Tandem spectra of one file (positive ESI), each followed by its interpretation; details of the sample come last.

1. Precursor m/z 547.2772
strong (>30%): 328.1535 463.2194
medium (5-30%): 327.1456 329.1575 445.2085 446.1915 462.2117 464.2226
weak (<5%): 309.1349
No annotation. tR 4.4 min.

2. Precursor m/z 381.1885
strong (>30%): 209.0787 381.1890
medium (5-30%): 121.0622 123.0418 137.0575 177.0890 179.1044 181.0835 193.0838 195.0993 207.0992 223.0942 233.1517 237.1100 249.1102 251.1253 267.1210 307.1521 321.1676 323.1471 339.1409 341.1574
C18H30NaO7+; most likely C18H30O7 as [M+Na]+. No structure assigned. Confidence 0.93. tR 10.4 min.
Peak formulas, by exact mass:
381.1890 = precursor
341.1574 = C15H26NaO7+ (C3H4 lost)
339.1409 = C15H24NaO7+ (C3H6 lost)
323.1471 = C15H24NaO6+ (C3H6O lost)
321.1676 = C16H26NaO5+ (C2H4O2 lost)
307.1521 = C15H24NaO5+ (C3H6O2 lost)
267.1210 = C12H20NaO5+ (C6H10O2 lost)
251.1253 = C12H20NaO4+ (C6H10O3 lost)
249.1102 = C12H18NaO4+ (C6H12O3 lost)
237.1100 = C11H18NaO4+ (C7H12O3 lost)
233.1517 = C13H22NaO2+ (C5H8O5 lost)
223.0942 = C10H16NaO4+ (C8H14O3 lost)
209.0787 = C9H14NaO4+ (C9H16O3 lost)
207.0992 = C10H16NaO3+ (C8H14O4 lost)
195.0993 = C9H16NaO3+ (C9H14O4 lost)
193.0838 = C9H14NaO3+ (C9H16O4 lost)
181.0835 = C8H14NaO3+
179.1044 = C9H16NaO2+
177.0890 = C9H14NaO2+
137.0575 = C6H10NaO2+
123.0418 = C5H8NaO2+
121.0622 = C6H10NaO+

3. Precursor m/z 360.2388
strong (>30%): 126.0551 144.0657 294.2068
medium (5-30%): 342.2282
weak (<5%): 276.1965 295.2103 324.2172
The ion is C18H34NO6+. Confidence 1.00. tR 4.5 min.
Peak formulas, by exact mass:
342.2282 = C18H32NO5+ (H2O lost)
324.2172 = C18H30NO4+ (2 H2O lost)
294.2068 = C17H28NO3+ (CH6O3 lost)
276.1965 = C17H26NO2+ (CH8O4 lost)
144.0657 = C6H10NO3+
126.0551 = C6H8NO2+

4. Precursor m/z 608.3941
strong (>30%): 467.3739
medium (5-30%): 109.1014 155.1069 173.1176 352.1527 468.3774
The ion is C30H59NO9P+. Class: Glycerophospholipids. Confidence 1.00. tR 7.9 min.
Peak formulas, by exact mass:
467.3739 = C28H51O5+ (C2H8NO4P lost)
352.1527 = C14H27NO7P+
173.1176 = C9H17O3+
155.1069 = C9H15O2+
109.1014 = C8H13+

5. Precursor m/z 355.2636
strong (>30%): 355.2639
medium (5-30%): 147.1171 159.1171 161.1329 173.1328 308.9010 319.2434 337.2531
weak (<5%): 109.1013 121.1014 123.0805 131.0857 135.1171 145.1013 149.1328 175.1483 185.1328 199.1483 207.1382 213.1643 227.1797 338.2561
The ion is C24H35O2+. Class: Steroids and steroid derivatives. Confidence 1.00. tR 5.5 min.
Peak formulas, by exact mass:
355.2639 = precursor
337.2531 = C24H33O+ (H2O lost)
319.2434 = C24H31+ (2 H2O lost)
227.1797 = C17H23+ (C7H12O2 lost)
213.1643 = C16H21+ (C8H14O2 lost)
207.1382 = C13H19O2+ (C11H16 lost)
199.1483 = C15H19+ (C9H16O2 lost)
185.1328 = C14H17+ (C10H18O2 lost)
175.1483 = C13H19+ (C11H16O2 lost)
173.1328 = C13H17+ (C11H18O2 lost)
161.1329 = C12H17+ (C12H18O2 lost)
159.1171 = C12H15+ (C12H20O2 lost)
149.1328 = C11H17+
147.1171 = C11H15+
145.1013 = C11H13+
135.1171 = C10H15+
131.0857 = C10H11+
123.0805 = C8H11O+
121.1014 = C9H13+
109.1013 = C8H13+

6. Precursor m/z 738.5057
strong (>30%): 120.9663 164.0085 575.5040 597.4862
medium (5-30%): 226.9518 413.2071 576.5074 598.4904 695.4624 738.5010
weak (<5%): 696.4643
C39H74NNaO8P+; most likely C39H74NO8P as [M+Na]+. No structure assigned. Class: Glycerophospholipids. Confidence 0.92. tR 10.7 min.
Peak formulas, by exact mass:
738.5010 = precursor
695.4624 = C37H69NaO8P+ (C2H5N lost)
413.2071 = C19H35NaO6P+
164.0085 = C2H8NNaO4P+

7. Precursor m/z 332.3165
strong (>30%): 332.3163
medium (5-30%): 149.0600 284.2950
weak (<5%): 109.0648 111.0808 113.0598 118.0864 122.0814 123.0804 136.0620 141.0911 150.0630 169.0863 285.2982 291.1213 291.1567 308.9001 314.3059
Ion formula probably C19H42NO3+. Confidence 0.85. tR 6.9 min.
Peak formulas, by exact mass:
332.3163 = precursor
314.3059 = C19H40NO2+ (H2O lost)
284.2950 = C18H38NO+ (CH4O2 lost)
141.0911 = C8H13O2+ (C11H29NO lost)
123.0804 = C8H11O+
122.0814 = C4H12NO3+
118.0864 = C5H12NO2+
113.0598 = C6H9O2+
111.0808 = C7H11O+
109.0648 = C7H9O+

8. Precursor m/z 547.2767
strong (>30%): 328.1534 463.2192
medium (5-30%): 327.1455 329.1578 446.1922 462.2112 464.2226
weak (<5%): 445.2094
No annotation. tR 4.3 min.

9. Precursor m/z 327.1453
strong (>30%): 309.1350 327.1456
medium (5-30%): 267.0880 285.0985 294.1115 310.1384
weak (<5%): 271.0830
Ion formula probably C17H19N4O3+. Confidence 0.85. tR 5.2 min.
Peak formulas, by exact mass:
327.1456 = precursor
309.1350 = C17H17N4O2+ (H2O lost)
294.1115 = C16H14N4O2+•
285.0985 = C14H13N4O3+ (C3H6 lost)
271.0830 = C13H11N4O3+ (C4H8 lost)
267.0880 = C14H11N4O2+ (C3H8O lost)

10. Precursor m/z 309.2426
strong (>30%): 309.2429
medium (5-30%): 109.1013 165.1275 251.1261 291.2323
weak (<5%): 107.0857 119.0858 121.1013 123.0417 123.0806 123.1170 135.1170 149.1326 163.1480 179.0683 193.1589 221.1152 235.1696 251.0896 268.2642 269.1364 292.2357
The ion is C19H33O3+. Confidence 0.99. tR 8.2 min.
Peak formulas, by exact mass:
309.2429 = precursor
291.2323 = C19H31O2+ (H2O lost)
235.1696 = C15H23O2+ (C4H10O lost)
193.1589 = C13H21O+ (C6H12O2 lost)
165.1275 = C11H17O+ (C8H16O2 lost)
163.1480 = C12H19+ (C7H14O3 lost)
149.1326 = C11H17+ (C8H16O3 lost)
135.1170 = C10H15+ (C9H18O3 lost)
123.1170 = C9H15+ (C10H18O3 lost)
123.0806 = C8H11O+ (C11H22O2 lost)
121.1013 = C9H13+ (C10H20O3 lost)
119.0858 = C9H11+ (C10H22O3 lost)
109.1013 = C8H13+
107.0857 = C8H11+

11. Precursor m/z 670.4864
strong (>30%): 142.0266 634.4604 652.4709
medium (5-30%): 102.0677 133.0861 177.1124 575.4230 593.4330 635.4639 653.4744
Not annotated. tR 7.4 min.

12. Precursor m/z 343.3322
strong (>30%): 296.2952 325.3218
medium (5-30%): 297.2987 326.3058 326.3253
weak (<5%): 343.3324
C20H43N2O2+; most likely C20H42N2O2 as [M+H]+. No structure assigned. Confidence 0.98. tR 6.8 min.
Peak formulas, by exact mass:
343.3324 = precursor
326.3058 = C20H40NO2+ (NH3 lost)
325.3218 = C20H41N2O+ (H2O lost)
296.2952 = C19H38NO+ (CH5NO lost)

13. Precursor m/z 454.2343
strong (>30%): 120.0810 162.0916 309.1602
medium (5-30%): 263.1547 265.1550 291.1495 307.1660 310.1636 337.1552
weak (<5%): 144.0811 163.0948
C25H32N3O5+; most likely C25H31N3O5 as [M+H]+. No structure assigned. Class: Carboxylic acids and derivatives. Confidence 0.97. tR 5.0 min.
Candidates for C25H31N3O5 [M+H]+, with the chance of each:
CC(C)C(NC(=O)C(Cc1ccccc1)NC(=O)C(Cc1ccccc1)NCC=O)C(=O)O (in silico) 0.13
CC(=O)NC(Cc1ccccc1)C(=O)NC(Cc1ccccc1)C(=O)NC(C(=O)O)C(C)C (in silico) 0.04
not listed 0.83
Peak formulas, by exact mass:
337.1552 = C20H21N2O3+ (C5H11NO2 lost)
309.1602 = C19H21N2O2+ (C6H11NO3 lost)
307.1660 = C16H23N2O4+ (C9H9NO lost)
291.1495 = C19H19N2O+ (C6H13NO4 lost)
265.1550 = C14H21N2O3+ (C11H11NO2 lost)
263.1547 = C18H19N2+ (C7H13NO5 lost)
162.0916 = C10H12NO+
144.0811 = C10H10N+
120.0810 = C8H10N+

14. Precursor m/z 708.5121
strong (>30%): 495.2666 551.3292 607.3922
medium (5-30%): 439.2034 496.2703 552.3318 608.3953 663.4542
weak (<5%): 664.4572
No confident match or formula. tR 8.6 min.

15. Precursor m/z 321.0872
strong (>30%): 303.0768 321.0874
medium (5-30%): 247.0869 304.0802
C18H13N2O4+; most likely C18H12N2O4 as [M+H]+. No structure assigned. Confidence 0.96. tR 4.8 min.
Peak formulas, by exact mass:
321.0874 = precursor
303.0768 = C18H11N2O3+ (H2O lost)
247.0869 = C16H11N2O+ (C2H2O3 lost)

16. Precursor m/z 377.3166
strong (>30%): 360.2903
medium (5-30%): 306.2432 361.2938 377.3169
The ion is C23H41N2O2+. Confidence 1.00. tR 5.5 min.
Peak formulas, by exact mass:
377.3169 = precursor
360.2903 = C23H38NO2+ (NH3 lost)
306.2432 = C19H32NO2+ (C4H9N lost)

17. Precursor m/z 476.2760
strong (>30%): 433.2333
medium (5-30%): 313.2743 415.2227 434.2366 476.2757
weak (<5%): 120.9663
[M+Na]+ of LPE 16:0, C21H44NO7P; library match, given at the level the spectrum supports. Compound class: lysophosphatidylethanolamine. tR 7.2 min.
Peak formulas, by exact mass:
476.2757 = precursor
433.2333 = C19H39NaO7P+ (C2H5N lost)
415.2227 = C19H37NaO6P+ (C2H7NO lost)
313.2743 = C19H37O3+ (C2H7NNaO4P lost)

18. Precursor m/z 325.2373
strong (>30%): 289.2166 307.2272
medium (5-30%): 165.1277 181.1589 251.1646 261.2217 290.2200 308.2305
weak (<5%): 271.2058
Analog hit: 13,14-dihydro-15-keto Prostaglandin D2 | CCCCCC(=O)CCC1C(=O)CC(O)C1CC=CCCCC(=O)O | [M+H]+ | delta -27.9949 | -CO. So [M+H]+ of C19H32O4. The link is tentative. tR 5.8 min.
Peak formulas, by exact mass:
307.2272 = C19H31O3+ (H2O lost)
289.2166 = C19H29O2+ (2 H2O lost)
271.2058 = C19H27O+ (3 H2O lost)
251.1646 = C15H23O3+ (C4H10O lost)

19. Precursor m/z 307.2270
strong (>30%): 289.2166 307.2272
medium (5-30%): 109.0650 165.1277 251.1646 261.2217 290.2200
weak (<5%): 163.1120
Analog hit: FA 18:3;O | [M+H]+ | delta +12.0000 | +C. That gives C19H30O3 ([M+H]+). The formula is firmer than the structure. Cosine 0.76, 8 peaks. May be an in-source fragment of scan 18. tR 5.8 min.
Peak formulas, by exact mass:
307.2272 = precursor
289.2166 = C19H29O2+ (H2O lost)
261.2217 = C18H29O+ (CH2O2 lost)
165.1277 = C11H17O+ (C8H14O2 lost)
163.1120 = C11H15O+ (C8H16O2 lost)

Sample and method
Organism or sample type: Pseudomonas sp. NP10-3
Instrument: Q Exactive
Extract: methanol-water (1:1)
Method: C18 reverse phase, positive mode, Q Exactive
Medium: R2A
Strain: Pseudomonas sp. NP10-3
Material: culture supernatant
Study: Populus trees 153 microbial isolates
